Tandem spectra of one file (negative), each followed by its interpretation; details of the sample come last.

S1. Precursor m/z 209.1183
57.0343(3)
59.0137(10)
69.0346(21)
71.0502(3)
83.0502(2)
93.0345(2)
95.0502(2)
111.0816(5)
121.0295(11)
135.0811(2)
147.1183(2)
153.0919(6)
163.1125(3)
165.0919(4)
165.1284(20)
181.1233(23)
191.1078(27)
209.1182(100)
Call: Ion formula C12H17O3-; adduct and structure open. Energy setting: 27.5.
Fragment ions: m/z 57.0343 C3H5O- | m/z 59.0137 C2H3O2- | m/z 69.0346 C4H5O- | m/z 71.0502 C4H7O- | m/z 83.0502 C5H7O- | m/z 93.0345 C6H5O- | m/z 95.0502 C6H7O- | m/z 111.0816 C7H11O- | m/z 121.0295 C7H5O2- | m/z 135.0811 C9H11O- | m/z 147.1183 C11H15- | m/z 153.0919 C9H13O2- | m/z 163.1125 C11H15O- | m/z 165.0919 C10H13O2- | m/z 165.1284 C11H17O- | m/z 181.1233 C11H17O2- | m/z 191.1078 C12H15O2- | m/z 209.1182 C12H17O3- (precursor)

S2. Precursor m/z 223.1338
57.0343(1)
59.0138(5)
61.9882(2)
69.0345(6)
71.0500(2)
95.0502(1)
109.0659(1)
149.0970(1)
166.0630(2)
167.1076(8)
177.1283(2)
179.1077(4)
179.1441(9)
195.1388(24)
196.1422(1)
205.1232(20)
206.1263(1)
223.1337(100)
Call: Ion formula C13H19O3-; adduct and structure open. Class: Fatty Acyls. Energy setting: 27.5.
Fragment ions: m/z 57.0343 C3H5O- | m/z 59.0138 C2H3O2- | m/z 69.0345 C4H5O- | m/z 71.0500 C4H7O- | m/z 95.0502 C6H7O- | m/z 109.0659 C7H9O- | m/z 149.0970 C10H13O- | m/z 167.1076 C10H15O2- | m/z 177.1283 C12H17O- | m/z 179.1077 C11H15O2- | m/z 179.1441 C12H19O- | m/z 195.1388 C12H19O2- | m/z 205.1232 C13H17O2- | m/z 223.1337 C13H19O3- (precursor)

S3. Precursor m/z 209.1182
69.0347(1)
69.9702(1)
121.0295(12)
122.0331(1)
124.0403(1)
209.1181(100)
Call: Ion formula C12H17O3-; adduct and structure open. Energy setting: 27.5.
Fragment ions: m/z 69.0347 C4H5O- | m/z 121.0295 C7H5O2- | m/z 209.1181 C12H17O3- (precursor)

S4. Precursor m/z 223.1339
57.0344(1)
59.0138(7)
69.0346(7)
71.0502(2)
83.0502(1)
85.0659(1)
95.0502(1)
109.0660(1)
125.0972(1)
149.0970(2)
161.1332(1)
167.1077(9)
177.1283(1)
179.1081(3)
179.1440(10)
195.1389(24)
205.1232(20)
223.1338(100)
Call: Ion formula C13H19O3-; adduct and structure open. Class: Fatty Acyls. Energy setting: 27.5.
Fragment ions: m/z 57.0344 C3H5O- | m/z 59.0138 C2H3O2- | m/z 69.0346 C4H5O- | m/z 71.0502 C4H7O- | m/z 83.0502 C5H7O- | m/z 85.0659 C5H9O- | m/z 95.0502 C6H7O- | m/z 109.0660 C7H9O- | m/z 125.0972 C8H13O- | m/z 149.0970 C10H13O- | m/z 161.1332 C12H17- | m/z 167.1077 C10H15O2- | m/z 177.1283 C12H17O- | m/z 179.1081 C11H15O2- | m/z 179.1440 C12H19O- | m/z 195.1389 C12H19O2- | m/z 205.1232 C13H17O2- | m/z 223.1338 C13H19O3- (precursor)

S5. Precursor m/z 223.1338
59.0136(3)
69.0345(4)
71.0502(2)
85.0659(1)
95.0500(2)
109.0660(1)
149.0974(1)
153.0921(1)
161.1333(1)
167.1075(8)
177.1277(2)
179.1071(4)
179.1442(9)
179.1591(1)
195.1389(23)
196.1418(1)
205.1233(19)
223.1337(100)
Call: Ion formula C13H19O3-; adduct and structure open. Class: Fatty Acyls. Energy setting: 27.5.
Fragment ions: m/z 59.0136 C2H3O2- | m/z 69.0345 C4H5O- | m/z 71.0502 C4H7O- | m/z 85.0659 C5H9O- | m/z 95.0500 C6H7O- | m/z 109.0660 C7H9O- | m/z 161.1333 C12H17- | m/z 167.1075 C10H15O2- | m/z 179.1442 C12H19O- | m/z 195.1389 C12H19O2- | m/z 205.1233 C13H17O2- | m/z 223.1337 C13H19O3- (precursor)

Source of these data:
Study organism: Canna indica
Mass spectrometer: Q Exactive
Data set: Reference metabolome of Canna indica, several tissues, redundant spectra removed
